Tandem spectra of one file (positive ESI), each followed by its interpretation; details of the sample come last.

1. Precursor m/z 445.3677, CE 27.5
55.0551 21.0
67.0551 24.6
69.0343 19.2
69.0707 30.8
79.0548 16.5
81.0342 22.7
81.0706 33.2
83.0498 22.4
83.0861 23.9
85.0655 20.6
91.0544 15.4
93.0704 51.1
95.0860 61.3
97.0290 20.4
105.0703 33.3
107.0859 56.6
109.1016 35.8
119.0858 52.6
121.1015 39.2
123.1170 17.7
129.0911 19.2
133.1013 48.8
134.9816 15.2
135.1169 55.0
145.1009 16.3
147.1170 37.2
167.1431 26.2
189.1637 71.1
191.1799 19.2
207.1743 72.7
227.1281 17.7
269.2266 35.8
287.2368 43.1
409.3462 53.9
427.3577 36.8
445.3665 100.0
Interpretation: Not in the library, but it fragments like Dipterocarpol (CC(C)=CCCC(C)(O)C1CCC2(C)C1CCC1C3(C)CCC(=O)C(C)(C)C3CCC12C) offset by +1.9793 = +O -CH2. Formula C29H48O3, [M+H]+. The formula is firmer than the structure.
Peak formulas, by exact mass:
- m/z 55.0551 C4H7+
- m/z 67.0551 C5H7+
- m/z 69.0343 C4H5O+
- m/z 69.0707 C5H9+
- m/z 79.0548 C6H7+
- m/z 81.0342 C5H5O+
- m/z 81.0706 C6H9+
- m/z 83.0498 C5H7O+
- m/z 83.0861 C6H11+
- m/z 85.0655 C5H9O+
- m/z 91.0544 C7H7+
- m/z 93.0704 C7H9+
- m/z 95.0860 C7H11+
- m/z 105.0703 C8H9+
- m/z 107.0859 C8H11+
- m/z 109.1016 C8H13+
- m/z 119.0858 C9H11+
- m/z 121.1015 C9H13+
- m/z 123.1170 C9H15+
- m/z 129.0911 C7H13O2+
- m/z 133.1013 C10H13+
- m/z 135.1169 C10H15+
- m/z 145.1009 C11H13+
- m/z 147.1170 C11H15+
- m/z 189.1637 C14H21+
- m/z 191.1799 C14H23+
- m/z 207.1743 C14H23O+
- m/z 427.3577 C29H47O2+ (H2O lost)
- m/z 445.3665 C29H49O3+ (precursor)

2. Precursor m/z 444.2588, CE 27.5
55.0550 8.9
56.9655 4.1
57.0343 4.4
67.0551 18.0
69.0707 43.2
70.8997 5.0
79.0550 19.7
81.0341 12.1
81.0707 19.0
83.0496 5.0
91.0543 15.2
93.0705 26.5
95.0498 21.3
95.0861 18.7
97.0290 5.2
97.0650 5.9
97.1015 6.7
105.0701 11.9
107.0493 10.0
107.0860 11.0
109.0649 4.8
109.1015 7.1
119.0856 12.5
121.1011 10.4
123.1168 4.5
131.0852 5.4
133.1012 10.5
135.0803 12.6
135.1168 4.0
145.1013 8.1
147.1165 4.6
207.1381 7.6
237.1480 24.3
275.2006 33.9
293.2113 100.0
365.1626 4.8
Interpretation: Likely formula C22H34O8 ([M+NH4]+, ion C22H38NO8+).
Peak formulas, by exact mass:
- m/z 55.0550 C4H7+
- m/z 57.0343 C3H5O+
- m/z 67.0551 C5H7+
- m/z 69.0707 C5H9+
- m/z 79.0550 C6H7+
- m/z 81.0341 C5H5O+
- m/z 81.0707 C6H9+
- m/z 83.0496 C5H7O+
- m/z 91.0543 C7H7+
- m/z 93.0705 C7H9+
- m/z 95.0498 C6H7O+
- m/z 95.0861 C7H11+
- m/z 97.0290 C5H5O2+
- m/z 97.0650 C6H9O+
- m/z 97.1015 C7H13+
- m/z 105.0701 C8H9+
- m/z 107.0493 C7H7O+
- m/z 107.0860 C8H11+
- m/z 109.0649 C7H9O+
- m/z 109.1015 C8H13+
- m/z 119.0856 C9H11+
- m/z 121.1011 C9H13+
- m/z 123.1168 C9H15+
- m/z 131.0852 C10H11+
- m/z 133.1012 C10H13+
- m/z 135.0803 C9H11O+
- m/z 135.1168 C10H15+
- m/z 145.1013 C11H13+
- m/z 147.1165 C11H15+
- m/z 207.1381 C13H19O2+
- m/z 275.2006 C18H27O2+
- m/z 293.2113 C18H29O3+

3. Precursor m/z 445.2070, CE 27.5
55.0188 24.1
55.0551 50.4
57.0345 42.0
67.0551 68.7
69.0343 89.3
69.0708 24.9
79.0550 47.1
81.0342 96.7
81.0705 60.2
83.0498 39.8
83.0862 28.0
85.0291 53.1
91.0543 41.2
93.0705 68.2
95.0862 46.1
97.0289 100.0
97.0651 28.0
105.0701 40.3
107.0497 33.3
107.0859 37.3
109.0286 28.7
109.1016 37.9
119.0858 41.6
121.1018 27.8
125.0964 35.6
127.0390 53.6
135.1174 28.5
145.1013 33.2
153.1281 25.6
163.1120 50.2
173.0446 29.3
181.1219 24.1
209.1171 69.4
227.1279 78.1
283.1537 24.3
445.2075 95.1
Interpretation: The ion is C21H33O10+.
Peak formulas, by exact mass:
- m/z 55.0188 C3H3O+
- m/z 55.0551 C4H7+
- m/z 57.0345 C3H5O+
- m/z 67.0551 C5H7+
- m/z 69.0343 C4H5O+
- m/z 69.0708 C5H9+
- m/z 79.0550 C6H7+
- m/z 81.0342 C5H5O+
- m/z 81.0705 C6H9+
- m/z 83.0498 C5H7O+
- m/z 83.0862 C6H11+
- m/z 85.0291 C4H5O2+
- m/z 91.0543 C7H7+
- m/z 93.0705 C7H9+
- m/z 95.0862 C7H11+
- m/z 97.0289 C5H5O2+
- m/z 97.0651 C6H9O+
- m/z 105.0701 C8H9+
- m/z 107.0497 C7H7O+
- m/z 107.0859 C8H11+
- m/z 109.0286 C6H5O2+
- m/z 109.1016 C8H13+
- m/z 119.0858 C9H11+
- m/z 121.1018 C9H13+
- m/z 125.0964 C8H13O+
- m/z 127.0390 C6H7O3+
- m/z 135.1174 C10H15+
- m/z 145.1013 C11H13+
- m/z 153.1281 C10H17O+
- m/z 163.1120 C11H15O+
- m/z 173.0446 C7H9O5+
- m/z 181.1219 C11H17O2+
- m/z 209.1171 C12H17O3+
- m/z 227.1279 C12H19O4+
- m/z 445.2075 C21H33O10+ (precursor)

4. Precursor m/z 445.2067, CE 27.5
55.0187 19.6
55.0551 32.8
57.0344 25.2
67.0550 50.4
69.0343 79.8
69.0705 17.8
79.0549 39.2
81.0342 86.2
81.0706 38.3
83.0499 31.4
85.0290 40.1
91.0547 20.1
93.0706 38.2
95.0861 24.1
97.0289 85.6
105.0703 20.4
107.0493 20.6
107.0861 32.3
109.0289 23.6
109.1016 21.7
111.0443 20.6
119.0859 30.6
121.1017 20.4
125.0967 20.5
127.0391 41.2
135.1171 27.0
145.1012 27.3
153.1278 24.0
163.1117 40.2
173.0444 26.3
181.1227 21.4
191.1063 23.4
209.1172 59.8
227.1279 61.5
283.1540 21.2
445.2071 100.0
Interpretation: The ion is C21H33O10+.
Peak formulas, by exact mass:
- m/z 55.0187 C3H3O+
- m/z 55.0551 C4H7+
- m/z 57.0344 C3H5O+
- m/z 67.0550 C5H7+
- m/z 69.0343 C4H5O+
- m/z 69.0705 C5H9+
- m/z 79.0549 C6H7+
- m/z 81.0342 C5H5O+
- m/z 81.0706 C6H9+
- m/z 83.0499 C5H7O+
- m/z 85.0290 C4H5O2+
- m/z 91.0547 C7H7+
- m/z 93.0706 C7H9+
- m/z 95.0861 C7H11+
- m/z 97.0289 C5H5O2+
- m/z 105.0703 C8H9+
- m/z 107.0493 C7H7O+
- m/z 107.0861 C8H11+
- m/z 109.0289 C6H5O2+
- m/z 109.1016 C8H13+
- m/z 111.0443 C6H7O2+
- m/z 119.0859 C9H11+
- m/z 121.1017 C9H13+
- m/z 125.0967 C8H13O+
- m/z 127.0391 C6H7O3+
- m/z 135.1171 C10H15+
- m/z 145.1012 C11H13+
- m/z 153.1278 C10H17O+
- m/z 163.1117 C11H15O+
- m/z 173.0444 C7H9O5+
- m/z 181.1227 C11H17O2+
- m/z 191.1063 C12H15O2+
- m/z 209.1172 C12H17O3+
- m/z 227.1279 C12H19O4+
- m/z 283.1540 C15H23O5+
- m/z 445.2071 C21H33O10+ (precursor)

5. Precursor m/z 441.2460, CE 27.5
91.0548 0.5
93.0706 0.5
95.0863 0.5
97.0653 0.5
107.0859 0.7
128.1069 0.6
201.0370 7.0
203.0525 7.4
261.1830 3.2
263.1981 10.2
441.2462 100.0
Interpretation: Likely formula C21H38O8 ([M+Na]+, ion C21H38NaO8+).
Peak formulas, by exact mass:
- m/z 91.0548 C7H7+
- m/z 93.0706 C7H9+
- m/z 95.0863 C7H11+
- m/z 97.0653 C6H9O+
- m/z 107.0859 C8H11+
- m/z 201.0370 C6H10NaO6+
- m/z 203.0525 C6H12NaO6+
- m/z 261.1830 C15H26NaO2+
- m/z 263.1981 C15H28NaO2+
- m/z 441.2462 C21H38NaO8+ (precursor)

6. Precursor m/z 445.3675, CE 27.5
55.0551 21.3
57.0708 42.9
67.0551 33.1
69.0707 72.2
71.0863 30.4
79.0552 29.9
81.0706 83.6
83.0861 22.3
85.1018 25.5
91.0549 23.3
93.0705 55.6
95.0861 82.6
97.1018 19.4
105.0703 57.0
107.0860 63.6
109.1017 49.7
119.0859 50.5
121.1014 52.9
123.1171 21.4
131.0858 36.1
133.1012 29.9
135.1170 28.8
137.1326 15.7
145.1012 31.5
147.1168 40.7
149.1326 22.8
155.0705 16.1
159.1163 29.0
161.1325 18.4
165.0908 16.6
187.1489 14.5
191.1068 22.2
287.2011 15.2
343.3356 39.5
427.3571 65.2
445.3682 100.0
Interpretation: The ion is C29H49O3+.
Peak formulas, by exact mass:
- m/z 55.0551 C4H7+
- m/z 57.0708 C4H9+
- m/z 67.0551 C5H7+
- m/z 69.0707 C5H9+
- m/z 71.0863 C5H11+
- m/z 79.0552 C6H7+
- m/z 81.0706 C6H9+
- m/z 83.0861 C6H11+
- m/z 85.1018 C6H13+
- m/z 91.0549 C7H7+
- m/z 93.0705 C7H9+
- m/z 95.0861 C7H11+
- m/z 97.1018 C7H13+
- m/z 105.0703 C8H9+
- m/z 107.0860 C8H11+
- m/z 109.1017 C8H13+
- m/z 119.0859 C9H11+
- m/z 121.1014 C9H13+
- m/z 123.1171 C9H15+
- m/z 131.0858 C10H11+
- m/z 133.1012 C10H13+
- m/z 135.1170 C10H15+
- m/z 137.1326 C10H17+
- m/z 145.1012 C11H13+
- m/z 147.1168 C11H15+
- m/z 149.1326 C11H17+
- m/z 155.0705 C8H11O3+
- m/z 159.1163 C12H15+
- m/z 161.1325 C12H17+
- m/z 165.0908 C10H13O2+
- m/z 187.1489 C14H19+
- m/z 191.1068 C12H15O2+
- m/z 287.2011 C19H27O2+
- m/z 427.3571 C29H47O2+ (H2O lost)
- m/z 445.3682 C29H49O3+ (precursor)

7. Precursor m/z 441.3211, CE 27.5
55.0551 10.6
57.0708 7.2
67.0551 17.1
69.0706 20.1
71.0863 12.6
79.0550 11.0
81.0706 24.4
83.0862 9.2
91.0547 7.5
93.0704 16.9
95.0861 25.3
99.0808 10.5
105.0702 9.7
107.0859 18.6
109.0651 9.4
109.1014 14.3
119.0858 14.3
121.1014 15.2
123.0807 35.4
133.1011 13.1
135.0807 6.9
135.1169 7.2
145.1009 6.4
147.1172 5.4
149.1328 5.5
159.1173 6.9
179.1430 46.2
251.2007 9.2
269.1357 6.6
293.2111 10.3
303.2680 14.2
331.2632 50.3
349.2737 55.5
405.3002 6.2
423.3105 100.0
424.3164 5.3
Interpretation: Likely formula C25H44O6 ([M+H]+, ion C25H45O6+).
Possible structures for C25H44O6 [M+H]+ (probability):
- 2,3-dihydroxypropyl (Z)-9,10-diacetyloctadec-9-enoate, CCCCCCCCC(C(C)=O)=C(CCCCCCCC(=O)OCC(O)CO)C(C)=O, p=11%
- other, p=89%
Peak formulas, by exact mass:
- m/z 55.0551 C4H7+
- m/z 57.0708 C4H9+
- m/z 67.0551 C5H7+
- m/z 69.0706 C5H9+
- m/z 71.0863 C5H11+
- m/z 79.0550 C6H7+
- m/z 81.0706 C6H9+
- m/z 83.0862 C6H11+
- m/z 91.0547 C7H7+
- m/z 93.0704 C7H9+
- m/z 95.0861 C7H11+
- m/z 99.0808 C6H11O+
- m/z 105.0702 C8H9+
- m/z 107.0859 C8H11+
- m/z 109.0651 C7H9O+
- m/z 109.1014 C8H13+
- m/z 119.0858 C9H11+
- m/z 121.1014 C9H13+
- m/z 123.0807 C8H11O+
- m/z 133.1011 C10H13+
- m/z 135.0807 C9H11O+
- m/z 135.1169 C10H15+
- m/z 145.1009 C11H13+
- m/z 147.1172 C11H15+
- m/z 149.1328 C11H17+
- m/z 159.1173 C12H15+
- m/z 179.1430 C12H19O+
- m/z 251.2007 C16H27O2+
- m/z 293.2111 C18H29O3+
- m/z 303.2680 C21H35O+
- m/z 331.2632 C22H35O2+
- m/z 349.2737 C22H37O3+ (C3H8O3 lost)
- m/z 405.3002 C25H41O4+ (2 H2O lost)
- m/z 423.3105 C25H43O5+ (H2O lost)

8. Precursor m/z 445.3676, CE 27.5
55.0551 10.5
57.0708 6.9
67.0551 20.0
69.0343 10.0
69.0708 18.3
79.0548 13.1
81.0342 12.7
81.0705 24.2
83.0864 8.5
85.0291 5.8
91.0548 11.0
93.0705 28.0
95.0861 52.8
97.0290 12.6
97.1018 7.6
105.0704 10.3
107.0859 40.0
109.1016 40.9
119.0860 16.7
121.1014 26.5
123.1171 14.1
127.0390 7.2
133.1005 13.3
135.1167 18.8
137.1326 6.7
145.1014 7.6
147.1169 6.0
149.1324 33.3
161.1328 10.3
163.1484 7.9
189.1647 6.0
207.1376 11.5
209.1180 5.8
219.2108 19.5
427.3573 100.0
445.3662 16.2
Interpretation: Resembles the [M+H]+ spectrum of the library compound (C=C(C)C1CCC2(C)C(CCC3C4(C)CCC(C)(C)C(O)C4CCC32C)C1(C)CCC(=O)O, m/z 459.3833); the precursor differs by -CH2. Likely C29H48O3, observed as [M+H]+. The scaffold is a hypothesis.
Peak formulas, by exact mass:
- m/z 55.0551 C4H7+
- m/z 57.0708 C4H9+
- m/z 67.0551 C5H7+
- m/z 69.0708 C5H9+
- m/z 79.0548 C6H7+
- m/z 81.0705 C6H9+
- m/z 83.0864 C6H11+
- m/z 91.0548 C7H7+
- m/z 93.0705 C7H9+
- m/z 95.0861 C7H11+
- m/z 105.0704 C8H9+
- m/z 107.0859 C8H11+
- m/z 109.1016 C8H13+
- m/z 119.0860 C9H11+
- m/z 121.1014 C9H13+
- m/z 123.1171 C9H15+
- m/z 135.1167 C10H15+
- m/z 145.1014 C11H13+
- m/z 147.1169 C11H15+
- m/z 149.1324 C11H17+
- m/z 163.1484 C12H19+
- m/z 189.1647 C14H21+
- m/z 427.3573 C29H47O2+ (H2O lost)
- m/z 445.3662 C29H49O3+ (precursor)

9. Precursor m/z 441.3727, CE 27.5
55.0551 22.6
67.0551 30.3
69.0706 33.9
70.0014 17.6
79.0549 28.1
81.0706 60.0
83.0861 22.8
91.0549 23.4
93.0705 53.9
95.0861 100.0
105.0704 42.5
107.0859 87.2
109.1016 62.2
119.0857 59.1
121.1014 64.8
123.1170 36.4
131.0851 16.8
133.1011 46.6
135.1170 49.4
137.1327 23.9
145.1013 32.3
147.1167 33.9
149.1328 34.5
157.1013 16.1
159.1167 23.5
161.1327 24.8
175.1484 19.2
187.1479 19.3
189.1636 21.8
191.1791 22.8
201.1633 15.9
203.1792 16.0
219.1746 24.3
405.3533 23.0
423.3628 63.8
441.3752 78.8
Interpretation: The ion is C30H49O2+.
Possible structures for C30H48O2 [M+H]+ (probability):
- allobetulone, CC1(C)CCC23CCC4(C)C(CCC5C6(C)CCC(=O)C(C)(C)C6CCC54C)C2C1OC3, p=8%
- Betulinaldehyde, C=C(C)C1CCC2(C=O)CCC3(C)C(CCC4C5(C)CCC(O)C(C)(C)C5CCC43C)C12, p=4%
- CC1(C)CCC23CCC4(C)C(CCC5C6(C)C(=O)CCC(C)(C)C6CCC54C)C2C1OC3, p=4%
- C=C(C=O)C1CCC2(C)CCC3(C)C(CCC4C5(C)CCC(O)C(C)(C)C5CCC43C)C12, p=3%
- other, p=81%
Peak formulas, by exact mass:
- m/z 55.0551 C4H7+
- m/z 67.0551 C5H7+
- m/z 69.0706 C5H9+
- m/z 79.0549 C6H7+
- m/z 81.0706 C6H9+
- m/z 83.0861 C6H11+
- m/z 91.0549 C7H7+
- m/z 93.0705 C7H9+
- m/z 95.0861 C7H11+
- m/z 105.0704 C8H9+
- m/z 107.0859 C8H11+
- m/z 109.1016 C8H13+
- m/z 119.0857 C9H11+
- m/z 121.1014 C9H13+
- m/z 123.1170 C9H15+
- m/z 131.0851 C10H11+
- m/z 133.1011 C10H13+
- m/z 135.1170 C10H15+
- m/z 137.1327 C10H17+
- m/z 145.1013 C11H13+
- m/z 147.1167 C11H15+
- m/z 149.1328 C11H17+
- m/z 157.1013 C12H13+
- m/z 159.1167 C12H15+
- m/z 161.1327 C12H17+
- m/z 175.1484 C13H19+
- m/z 187.1479 C14H19+
- m/z 189.1636 C14H21+
- m/z 191.1791 C14H23+
- m/z 203.1792 C15H23+
- m/z 219.1746 C15H23O+
- m/z 405.3533 C30H45+ (2 H2O lost)
- m/z 423.3628 C30H47O+ (H2O lost)
- m/z 441.3752 C30H49O2+ (precursor)

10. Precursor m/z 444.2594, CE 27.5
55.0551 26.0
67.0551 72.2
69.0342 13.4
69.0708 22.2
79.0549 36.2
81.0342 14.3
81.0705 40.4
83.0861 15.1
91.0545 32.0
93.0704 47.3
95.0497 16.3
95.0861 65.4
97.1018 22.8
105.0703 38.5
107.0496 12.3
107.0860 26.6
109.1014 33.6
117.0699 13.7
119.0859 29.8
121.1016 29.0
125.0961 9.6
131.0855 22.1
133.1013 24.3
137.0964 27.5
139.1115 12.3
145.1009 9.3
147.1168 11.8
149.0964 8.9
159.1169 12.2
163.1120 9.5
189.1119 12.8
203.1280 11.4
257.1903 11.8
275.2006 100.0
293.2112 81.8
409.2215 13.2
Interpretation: Likely formula C22H34O8 ([M+NH4]+, ion C22H38NO8+).
Peak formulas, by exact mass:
- m/z 55.0551 C4H7+
- m/z 67.0551 C5H7+
- m/z 69.0342 C4H5O+
- m/z 69.0708 C5H9+
- m/z 79.0549 C6H7+
- m/z 81.0342 C5H5O+
- m/z 81.0705 C6H9+
- m/z 83.0861 C6H11+
- m/z 91.0545 C7H7+
- m/z 93.0704 C7H9+
- m/z 95.0497 C6H7O+
- m/z 95.0861 C7H11+
- m/z 97.1018 C7H13+
- m/z 105.0703 C8H9+
- m/z 107.0496 C7H7O+
- m/z 107.0860 C8H11+
- m/z 109.1014 C8H13+
- m/z 117.0699 C9H9+
- m/z 119.0859 C9H11+
- m/z 121.1016 C9H13+
- m/z 125.0961 C8H13O+
- m/z 131.0855 C10H11+
- m/z 133.1013 C10H13+
- m/z 137.0964 C9H13O+
- m/z 139.1115 C9H15O+
- m/z 145.1009 C11H13+
- m/z 147.1168 C11H15+
- m/z 149.0964 C10H13O+
- m/z 159.1169 C12H15+
- m/z 163.1120 C11H15O+
- m/z 189.1119 C9H17O4+
- m/z 203.1280 C10H19O4+
- m/z 275.2006 C18H27O2+
- m/z 293.2112 C18H29O3+

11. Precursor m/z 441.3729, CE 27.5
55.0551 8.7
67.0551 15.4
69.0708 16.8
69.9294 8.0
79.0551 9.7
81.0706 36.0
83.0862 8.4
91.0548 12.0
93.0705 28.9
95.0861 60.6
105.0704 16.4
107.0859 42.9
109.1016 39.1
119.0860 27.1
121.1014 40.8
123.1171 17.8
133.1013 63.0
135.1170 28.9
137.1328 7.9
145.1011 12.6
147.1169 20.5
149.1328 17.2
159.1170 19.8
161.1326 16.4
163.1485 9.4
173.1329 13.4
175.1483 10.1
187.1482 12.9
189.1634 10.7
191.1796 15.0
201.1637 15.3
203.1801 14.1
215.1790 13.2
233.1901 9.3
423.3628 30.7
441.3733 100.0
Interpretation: The ion is C30H49O2+. Likely class: Prenol lipids.
Possible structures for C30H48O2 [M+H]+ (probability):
- allobetulone, CC1(C)CCC23CCC4(C)C(CCC5C6(C)CCC(=O)C(C)(C)C6CCC54C)C2C1OC3, p=8%
- Betulinaldehyde, C=C(C)C1CCC2(C=O)CCC3(C)C(CCC4C5(C)CCC(O)C(C)(C)C5CCC43C)C12, p=4%
- CC1(C)CCC23CCC4(C)C(CCC5C6(C)C(=O)CCC(C)(C)C6CCC54C)C2C1OC3, p=4%
- C=C(C=O)C1CCC2(C)CCC3(C)C(CCC4C5(C)CCC(O)C(C)(C)C5CCC43C)C12, p=3%
- other, p=81%
Peak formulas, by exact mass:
- m/z 55.0551 C4H7+
- m/z 67.0551 C5H7+
- m/z 69.0708 C5H9+
- m/z 79.0551 C6H7+
- m/z 81.0706 C6H9+
- m/z 83.0862 C6H11+
- m/z 91.0548 C7H7+
- m/z 93.0705 C7H9+
- m/z 95.0861 C7H11+
- m/z 105.0704 C8H9+
- m/z 107.0859 C8H11+
- m/z 109.1016 C8H13+
- m/z 119.0860 C9H11+
- m/z 121.1014 C9H13+
- m/z 123.1171 C9H15+
- m/z 133.1013 C10H13+
- m/z 135.1170 C10H15+
- m/z 137.1328 C10H17+
- m/z 145.1011 C11H13+
- m/z 147.1169 C11H15+
- m/z 149.1328 C11H17+
- m/z 159.1170 C12H15+
- m/z 161.1326 C12H17+
- m/z 163.1485 C12H19+
- m/z 173.1329 C13H17+
- m/z 175.1483 C13H19+
- m/z 187.1482 C14H19+
- m/z 189.1634 C14H21+
- m/z 191.1796 C14H23+
- m/z 201.1637 C15H21+
- m/z 203.1801 C15H23+
- m/z 215.1790 C16H23+
- m/z 233.1901 C16H25O+
- m/z 423.3628 C30H47O+ (H2O lost)
- m/z 441.3733 C30H49O2+ (precursor)

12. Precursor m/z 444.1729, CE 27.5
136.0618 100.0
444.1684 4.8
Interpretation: Likely formula C17H25N5O9 ([M+H]+, ion C17H26N5O9+). Likely class: Purine nucleosides.
Possible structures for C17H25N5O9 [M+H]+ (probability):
- COC1C(OC2OC(CO)C(O)C(O)C2O)C(CO)OC1n1cnc2c(N)ncnc21 (in silico), p=5%
- COC1C(CO)OC(n2cnc3c(N)ncnc32)C1OC1OC(CO)C(O)C(O)C1O (in silico), p=5%
- other, p=90%
Peak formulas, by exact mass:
- m/z 136.0618 C5H6N5+
- m/z 444.1684 C17H26N5O9+ (precursor)

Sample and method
Study organism: Hydrangea macrophylla
Mass spectrometer: Q Exactive
Study: Reference metabolome of Hydrangea macrophylla, several tissues, redundant spectra removed
